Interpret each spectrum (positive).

spec = Spectrum(Title=1, PrecMz=663.4536, Charge="1+", peaks=[(57.0698, 91, "C4H9+"), (58.0733, 9), (147.1142, 9), (251.0495, 11), (327.0781, 100, "C18H16O4P+"), (328.0812, 13), (383.1406, 51, "C22H24O4P+"), (384.1424, 26), (385.1464, 7), (421.3104, 5), (439.2017, 47, "C26H32O4P+"), (440.2025, 8), (496.2673, 6), (543.3808, 7)])
Interpretation: C42H64O4P+; most likely C42H63O4P as [M+H]+. No structure assigned. Likely class: Organic phosphoric acids and derivatives. (p = 0.94). It comes off at 718 s.
Chance of each structure for C42H63O4P [M+H]+: Tris(2,4-di-tert-butylphenyl)phosphate, CC(C)(C)c1ccc(OP(=O)(Oc2ccc(C(C)(C)C)cc2C(C)(C)C)Oc2ccc(C(C)(C)C)cc2C(C)(C)C)c(C(C)(C)C)c1 0.46; tris[2-(2,4,4-trimethylpentan-2-yl)phenyl] phosphate, CC(C)(C)CC(C)(C)c1ccccc1OP(=O)(Oc1ccccc1C(C)(C)CC(C)(C)C)Oc1ccccc1C(C)(C)CC(C)(C)C 0.05; none of these 0.49

spec = Spectrum(Title=2, PrecMz=537.5342, Charge="1+", peaks=[(61.0748, 5), (87.0464, 3), (93.0660, 2), (133.0856, 5), (147.1153, 4), (175.0770, 5), (256.2629, 8, "C16H34NO+"), (281.2938, 5, "C18H37N2+"), (282.2780, 100, "C18H36NO+"), (283.2798, 27), (310.3090, 6, "C20H40NO+")])
Interpretation: C34H69N2O2+; most likely C34H68N2O2 as [M+H]+. No structure assigned. (p = 0.97). It comes off at 758 s.
Chance of each structure for C34H68N2O2 [M+H]+: N-[2-(hexadecanoylamino)ethyl]hexadecanamide, CCCCCCCCCCCCCCCC(=O)NCCNC(=O)CCCCCCCCCCCCCCC 0.50; none of these 0.50

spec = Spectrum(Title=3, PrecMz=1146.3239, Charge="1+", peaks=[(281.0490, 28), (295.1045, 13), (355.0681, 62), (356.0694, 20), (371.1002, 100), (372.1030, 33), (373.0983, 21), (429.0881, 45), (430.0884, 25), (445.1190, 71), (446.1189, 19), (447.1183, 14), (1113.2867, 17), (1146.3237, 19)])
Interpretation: No annotation. It comes off at 774 s.

spec = Spectrum(Title=4, PrecMz=274.2736, Charge="1+", peaks=[(70.0633, 8), (212.2361, 44, "C14H30N+"), (213.2384, 15), (218.0780, 16), (274.2735, 100, "C16H36NO2+ precursor")])
Interpretation: Ion formula C16H36NO2+; adduct and structure open. (p = 0.91). It comes off at 782 s.
Chance of each structure: pentyl 9-methyldecanoate, CCCCCOC(=O)CCCCCCCC(C)C as [M+NH4]+ 0.09; Butyl laurate, CCCCCCCCCCCC(=O)OCCCC as [M+NH4]+ 0.06; Octyl octanoate, CCCCCCCCOC(=O)CCCCCCC as [M+NH4]+ 0.04; Lauryldiethanolamine, CCCCCCCCCCCCN(CCO)CCO as [M+H]+ 0.03; none of these 0.78

spec = Spectrum(Title=5, PrecMz=419.3154, Charge="1+", peaks=[(57.0721, 43), (58.0734, 34), (71.0854, 100, "C5H11+"), (85.1011, 21, "C6H13+"), (87.0441, 9, "C4H7O2+"), (128.1533, 52), (149.0233, 32, "C8H5O3+")])
Interpretation: C26H43O4+; most likely C26H42O4 as [M+H]+. No structure assigned. Likely class: Benzene and substituted derivatives. (p = 0.94). It comes off at 832 s.
Chance of each structure for C26H42O4 [M+H]+: Diisononyl phthalate, CC(C)CCCCCCOC(=O)c1ccccc1C(=O)OCCCCCCC(C)C 0.30; Maxacalcitol, C=C1C(=CC=C2CCCC3(C)C2CCC3C(C)OCCC(C)(C)O)CC(O)CC1O 0.25; Bis(3,5,5-trimethylhexyl) phthalate, CC(CCOC(=O)c1ccccc1C(=O)OCCC(C)CC(C)(C)C)CC(C)(C)C 0.10; Dinonyl phthalate, CCCCCCCCCOC(=O)c1ccccc1C(=O)OCCCCCCCCC 0.06; CC(C)CCCCCCCOC(=O)c1ccccc1C(=O)OCCCCCC(C)C 0.06; none of these 0.23

spec = Spectrum(Title=6, PrecMz=318.2996, Charge="1+", peaks=[(57.0698, 100, "C4H9+"), (70.0653, 33), (89.0791, 24), (154.8930, 6)])
Interpretation: Ion formula C18H40NO3+; adduct and structure open. (p = 0.95). It comes off at 836 s.

spec = Spectrum(Title=7, PrecMz=274.2736, Charge="1+", peaks=[(57.0698, 51, "C4H9+"), (58.0727, 48), (70.0643, 100), (71.0847, 33, "C5H11+"), (88.0750, 32), (95.0842, 25)])
Interpretation: Ion formula C16H36NO2+; adduct and structure open. (p = 0.99). It comes off at 840 s.

spec = Spectrum(Title=8, PrecMz=362.3263, Charge="1+", peaks=[(58.0648, 6, "C3H8N+"), (88.0758, 22, "C4H10NO+"), (91.9818, 9), (212.2370, 25, "C14H30N+"), (256.2620, 67, "C16H34NO+"), (257.2649, 2), (300.2888, 22, "C18H38NO2+"), (362.3255, 100, "C20H44NO4+ precursor")])
Interpretation: C20H44NO4+; most likely C20H43NO4 as [M+H]+. No structure assigned. (p = 0.96). It comes off at 841 s.
Chance of each structure for C20H43NO4 [M+H]+: CCCCCCCCCCCCN(CCO)CCOCCOCCO (in silico) 0.18; CCCCCCCCCCCCN(CCOCCO)CCOCCO 0.08; none of these 0.74

spec = Spectrum(Title=9, PrecMz=362.3263, Charge="1+", peaks=[(55.0544, 32, "C4H7+"), (57.0696, 100, "C4H9+"), (58.0653, 29, "C3H8N+"), (70.0661, 31), (71.0871, 28), (86.0980, 32), (88.0383, 25, "C3H6NO2+"), (88.0758, 56, "C4H10NO+"), (102.0914, 25, "C5H12NO+"), (213.2387, 20), (256.2617, 29), (257.2668, 62), (300.2900, 21, "C18H38NO2+"), (349.1151, 29)])
Interpretation: Ion formula C20H44NO4+; adduct and structure open. (p = 0.97). It comes off at 841 s.
Chance of each structure for C20H43NO4 [M+H]+: CCCCCCCCCCCCN(CCOCCO)CCOCCO 0.30; none of these 0.70

spec = Spectrum(Title=10, PrecMz=274.2736, Charge="1+", peaks=[(55.0173, 24, "C3H3O+"), (55.0533, 53, "C4H7+"), (56.0499, 39), (57.0701, 100, "C4H9+"), (70.0649, 72), (71.0860, 48, "C5H11+"), (79.0679, 8), (88.0753, 30), (106.0865, 31)])
Interpretation: Ion formula C16H36NO2+; adduct and structure open. (p = 0.99). It comes off at 842 s.

spec = Spectrum(Title=11, PrecMz=362.3263, Charge="1+", peaks=[(57.0696, 23, "C4H9+"), (70.0651, 64, "C4H8N+"), (72.0821, 33), (88.0228, 11), (88.0758, 100, "C4H10NO+"), (102.0912, 57, "C5H12NO+"), (230.2447, 5), (258.2627, 5), (300.2877, 9)])
Interpretation: Ion formula C20H44NO4+; adduct and structure open. (p = 1.00). It comes off at 843 s.
Chance of each structure: CCCCCCCCCCCCN(CCOCCO)CCOCCO as [M+H]+ 0.22; CCCCCCCCCCCC[N+](CCO)(CCO)CCOCCO as [M]+ (in silico) 0.07; none of these 0.71

spec = Spectrum(Title=12, PrecMz=274.2736, Charge="1+", peaks=[(57.0704, 100, "C4H9+"), (58.0650, 35, "C3H8N+"), (70.0646, 88, "C4H8N+"), (71.0842, 25), (88.0720, 24), (89.0766, 7), (120.0802, 17), (145.1005, 29), (176.1458, 9)])
Interpretation: Ion formula C16H36NO2+; adduct and structure open. (p = 0.99). It comes off at 843 s.
Chance of each structure: Lauryldiethanolamine, CCCCCCCCCCCCN(CCO)CCO as [M+H]+ 0.16; 2-[2-ethyldecyl(2-hydroxyethyl)amino]ethanol, CCCCCCCCC(CC)CN(CCO)CCO as [M+H]+ 0.05; Palmitic acid, CCCCCCCCCCCCCCCC(=O)O as [M+NH4]+ 0.04; none of these 0.75

spec = Spectrum(Title=13, PrecMz=274.2736, Charge="1+", peaks=[(57.0707, 100, "C4H9+"), (58.0733, 20), (70.0650, 75, "C4H8N+"), (71.0689, 14), (88.0751, 18, "C4H10NO+"), (102.0938, 11)])
Interpretation: Ion formula C16H36NO2+; adduct and structure open. (p = 0.99). It comes off at 845 s.
Chance of each structure: Lauryldiethanolamine, CCCCCCCCCCCCN(CCO)CCO as [M+H]+ 0.16; 2-[2-ethyldecyl(2-hydroxyethyl)amino]ethanol, CCCCCCCCC(CC)CN(CCO)CCO as [M+H]+ 0.05; Palmitic acid, CCCCCCCCCCCCCCCC(=O)O as [M+NH4]+ 0.04; none of these 0.75

spec = Spectrum(Title=14, PrecMz=362.3263, Charge="1+", peaks=[(57.0701, 55, "C4H9+"), (70.0650, 100, "C4H8N+"), (71.0616, 27), (72.0787, 32), (82.0574, 21), (86.0987, 3), (88.0754, 39, "C4H10NO+"), (89.0785, 28), (102.0905, 22, "C5H12NO+"), (212.2404, 12), (238.2546, 10), (300.2833, 13)])
Interpretation: Ion formula C20H44NO4+; adduct and structure open. (p = 0.97). It comes off at 845 s.

spec = Spectrum(Title=15, PrecMz=274.2736, Charge="1+", peaks=[(57.0693, 100, "C4H9+"), (58.0646, 18, "C3H8N+"), (60.0429, 19), (62.0585, 4), (70.0644, 62, "C4H8N+"), (71.0866, 9), (72.0804, 21, "C4H10N+"), (88.0753, 26, "C4H10NO+"), (102.0902, 25), (171.1145, 6)])
Interpretation: Ion formula C16H36NO2+; adduct and structure open. (p = 0.99). It comes off at 845 s.
Chance of each structure: Lauryldiethanolamine, CCCCCCCCCCCCN(CCO)CCO as [M+H]+ 0.16; 2-[2-ethyldecyl(2-hydroxyethyl)amino]ethanol, CCCCCCCCC(CC)CN(CCO)CCO as [M+H]+ 0.05; Palmitic acid, CCCCCCCCCCCCCCCC(=O)O as [M+NH4]+ 0.04; none of these 0.75

spec = Spectrum(Title=16, PrecMz=274.2736, Charge="1+", peaks=[(57.0691, 100, "C4H9+"), (60.0438, 4), (69.0563, 12), (70.0652, 72, "C4H8N+"), (71.0846, 6, "C5H11+"), (88.0752, 53, "C4H10NO+"), (106.0827, 7), (121.0287, 20), (259.1209, 14)])
Interpretation: Ion formula C16H36NO2+; adduct and structure open. (p = 0.99). It comes off at 847 s.
Chance of each structure: Lauryldiethanolamine, CCCCCCCCCCCCN(CCO)CCO as [M+H]+ 0.16; 2-[2-ethyldecyl(2-hydroxyethyl)amino]ethanol, CCCCCCCCC(CC)CN(CCO)CCO as [M+H]+ 0.05; Palmitic acid, CCCCCCCCCCCCCCCC(=O)O as [M+NH4]+ 0.04; none of these 0.75

spec = Spectrum(Title=17, PrecMz=274.2736, Charge="1+", peaks=[(57.0695, 37, "C4H9+"), (70.0653, 100), (71.0690, 11), (71.0849, 61, "C5H11+"), (88.0755, 38), (106.0865, 32), (162.1244, 17), (176.1461, 10), (192.1747, 50)])
Interpretation: Ion formula C16H36NO2+; adduct and structure open. (p = 0.99). It comes off at 849 s.

spec = Spectrum(Title=18, PrecMz=274.2736, Charge="1+", peaks=[(55.0549, 3), (71.0851, 100, "C5H11+"), (86.0584, 72), (88.0745, 23)])
Interpretation: Ion formula C16H36NO2+; adduct and structure open. (p = 0.92). It comes off at 849 s.
Chance of each structure for C16H32O2 [M+NH4]+: Palmitic acid, CCCCCCCCCCCCCCCC(=O)O 0.32; none of these 0.68

spec = Spectrum(Title=19, PrecMz=274.2736, Charge="1+", peaks=[(57.0695, 100, "C4H9+"), (58.0642, 34), (70.0655, 30), (88.0768, 40)])
Interpretation: Ion formula C16H36NO2+; adduct and structure open. (p = 0.98). It comes off at 851 s.

spec = Spectrum(Title=20, PrecMz=274.2736, Charge="1+", peaks=[(71.0844, 3), (85.1011, 27, "C6H13+"), (88.0760, 15, "C4H10NO+"), (136.0825, 25), (213.2439, 14), (230.2503, 15), (274.2736, 100, "C16H36NO2+ precursor")])
Interpretation: Ion formula C16H36NO2+; adduct and structure open. (p = 0.95). It comes off at 855 s.
Chance of each structure: Palmitic acid, CCCCCCCCCCCCCCCC(=O)O as [M+NH4]+ 0.30; Lauryldiethanolamine, CCCCCCCCCCCCN(CCO)CCO as [M+H]+ 0.17; none of these 0.53

spec = Spectrum(Title=21, PrecMz=326.3774, Charge="1+", peaks=[(57.0696, 100, "C4H9+"), (74.0974, 7, "C4H12N+"), (91.0515, 35), (186.2207, 20, "C12H28N+"), (193.1325, 32), (226.1450, 6), (242.1858, 5)])
Interpretation: Ion formula C22H48N+; adduct and structure open. Likely class: Organonitrogen compounds. (p = 0.95). It comes off at 857 s.

spec = Spectrum(Title=22, PrecMz=830.5682, Charge="1+", peaks=[(71.0729, 23), (80.9714, 9), (81.0694, 7, "C6H9+"), (86.0969, 14, "C5H12N+"), (160.9968, 7), (168.0763, 6), (184.0729, 100), (216.0613, 12), (626.8270, 7), (647.4991, 8, "C36H72O7P+"), (771.5076, 11), (781.3157, 6), (816.5892, 10), (830.5714, 48, "C48H81NO8P+ precursor")])
Interpretation: [M+H]+ of PC 40:8, C48H80NO8P (rule-based lipid annotation). It comes off at 866 s.

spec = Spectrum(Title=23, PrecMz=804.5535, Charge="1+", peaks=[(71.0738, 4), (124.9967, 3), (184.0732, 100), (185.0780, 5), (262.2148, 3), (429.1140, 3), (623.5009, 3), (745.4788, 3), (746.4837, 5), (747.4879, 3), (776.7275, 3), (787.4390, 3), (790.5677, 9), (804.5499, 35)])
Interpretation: Lipid PC 38:7 (C46H78NO8P, [M+H]+); chains and positions are not fixed. (p = 0.94). It comes off at 869 s.

spec = Spectrum(Title=24, PrecMz=318.2996, Charge="1+", peaks=[(56.0490, 7, "C3H6N+"), (70.0642, 7, "C4H8N+"), (85.0282, 21, "C4H5O2+"), (89.0597, 14), (136.1086, 14), (144.9328, 6), (248.1002, 12), (256.2631, 100, "C16H34NO+"), (273.2107, 8), (276.2279, 5), (318.3016, 69, "C18H40NO3+ precursor")])
Interpretation: Ion formula C18H40NO3+; adduct and structure open. (p = 0.95). It comes off at 873 s.
Chance of each structure: N,N-bis(3-hydroxypropyl)dodecan-1-amine oxide, CCCCCCCCCCCC[N+]([O-])(CCCO)CCCO as [M+H]+ 0.08; 10(S)-Hydroxyoctadecanoic acid, CCCCCCCCC(O)CCCCCCCCC(=O)O as [M+NH4]+ 0.05; 1-[1-[dodecyl(2-hydroxyethyl)amino]ethoxy]ethanol, CCCCCCCCCCCCN(CCO)C(C)OC(C)O as [M+H]+ 0.04; none of these 0.83

spec = Spectrum(Title=25, PrecMz=318.2996, Charge="1+", peaks=[(57.0698, 100, "C4H9+"), (58.0652, 15, "C3H8N+"), (77.0366, 6), (132.0550, 33)])
Interpretation: Ion formula C18H40NO3+; adduct and structure open. (p = 1.00). It comes off at 873 s.
Chance of each structure for C18H36O3 [M+NH4]+: 2-hydroxyoctadecanoate, CCCCCCCCCCCCCCCCC(O)C(=O)O 0.25; none of these 0.75

spec = Spectrum(Title=26, PrecMz=804.5535, Charge="1+", peaks=[(86.0960, 3), (138.1357, 3), (184.0731, 100), (185.0763, 4), (196.0701, 4), (263.1233, 4), (504.4050, 3), (521.4129, 4), (538.2811, 3), (745.4714, 3), (748.4885, 4, "C42H71NO8P+"), (790.5699, 4), (795.5344, 3), (804.5522, 43, "C46H79NO8P+ precursor")])
Interpretation: Level 3: PC 38:7 | C46H78NO8P | [M+H]+. It comes off at 874 s.

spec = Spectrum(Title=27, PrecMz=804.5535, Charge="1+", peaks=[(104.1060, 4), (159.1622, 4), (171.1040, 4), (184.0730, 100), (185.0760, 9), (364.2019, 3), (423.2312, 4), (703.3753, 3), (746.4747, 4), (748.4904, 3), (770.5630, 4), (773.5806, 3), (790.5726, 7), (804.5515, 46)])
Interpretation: phosphatidylcholine; PC 38:7; C46H78NO8P; [M+H]+. It comes off at 875 s.

spec = Spectrum(Title=28, PrecMz=804.5535, Charge="1+", peaks=[(67.0526, 4), (86.0957, 10, "C5H12N+"), (104.1052, 3), (184.0731, 100), (185.0780, 5), (186.0773, 3), (596.7048, 4), (619.5666, 3), (621.4850, 3), (684.9463, 4), (731.4648, 3), (745.4794, 8, "C43H70O8P+"), (747.4884, 3), (804.5509, 41, "C46H79NO8P+ precursor")])
Interpretation: Lipid PC 38:7 (C46H78NO8P, [M+H]+); chains and positions are not fixed. (p = 0.94). It comes off at 876 s.

spec = Spectrum(Title=29, PrecMz=804.5535, Charge="1+", peaks=[(71.0843, 2), (86.0961, 10, "C5H12N+"), (121.0994, 2), (125.0005, 4, "C2H6O4P+"), (146.9785, 3), (184.0733, 100), (185.0750, 12), (621.4851, 2), (623.4969, 2), (624.4959, 6), (748.4913, 2)])
Interpretation: Lipid PC 38:7 (C46H78NO8P, [M+H]+); chains and positions are not fixed. (p = 0.96). It comes off at 877 s.

spec = Spectrum(Title=30, PrecMz=804.5535, Charge="1+", peaks=[(124.9991, 6, "C2H6O4P+"), (184.0725, 100), (258.1732, 4), (425.2635, 3), (538.2722, 4), (621.4861, 6), (623.5303, 4), (658.2638, 4), (697.7022, 3), (745.4784, 9, "C43H70O8P+"), (748.4726, 5), (776.5446, 5), (784.4194, 4), (804.5529, 50, "C46H79NO8P+ precursor")])
Interpretation: Lipid PC 38:7 (C46H78NO8P, [M+H]+); chains and positions are not fixed. (p = 0.92). It comes off at 878 s.

spec = Spectrum(Title=31, PrecMz=415.2108, Charge="1+", peaks=[(58.0656, 22), (85.0265, 13), (91.0533, 100, "C7H7+"), (98.9830, 20), (104.0590, 21), (106.0716, 22), (117.0686, 20), (119.0849, 92, "C9H11+"), (121.0273, 23), (124.8996, 11), (148.1098, 15), (149.0221, 25), (188.8103, 15), (208.9430, 10)])
Interpretation: Ion formula C24H31O6+; adduct and structure open. (p = 0.91). It comes off at 887 s.
Chance of each structure for C24H32O7 [M+H-H2O]+: Schizandrin, COc1cc2c(c(OC)c1OC)-c1c(cc(OC)c(OC)c1OC)CC(C)(O)C(C)C2 0.24; none of these 0.76

spec = Spectrum(Title=32, PrecMz=415.2108, Charge="1+", peaks=[(57.0694, 10, "C4H9+"), (77.0398, 9), (86.0301, 18), (86.0981, 4), (119.0848, 100, "C9H11+"), (120.0868, 18), (121.0846, 13), (134.0960, 10), (139.0748, 5, "C8H11O2+"), (144.9091, 5), (203.1811, 11), (235.0249, 11, "C11H7O6+"), (253.8480, 9), (289.2722, 9)])
Interpretation: Ion formula C24H31O6+; adduct and structure open. (p = 0.91). It comes off at 891 s.

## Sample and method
Organism or sample type: Tunicata
Acquired on: 6545 Q-TOF LC/MS
Preparation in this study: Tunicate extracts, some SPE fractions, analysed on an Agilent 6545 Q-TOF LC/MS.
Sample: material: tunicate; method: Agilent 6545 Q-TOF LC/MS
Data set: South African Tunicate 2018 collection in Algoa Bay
Keywords: tunicate, Didemnum, lissoclinum, Proteobacteria, Natural Product, South African
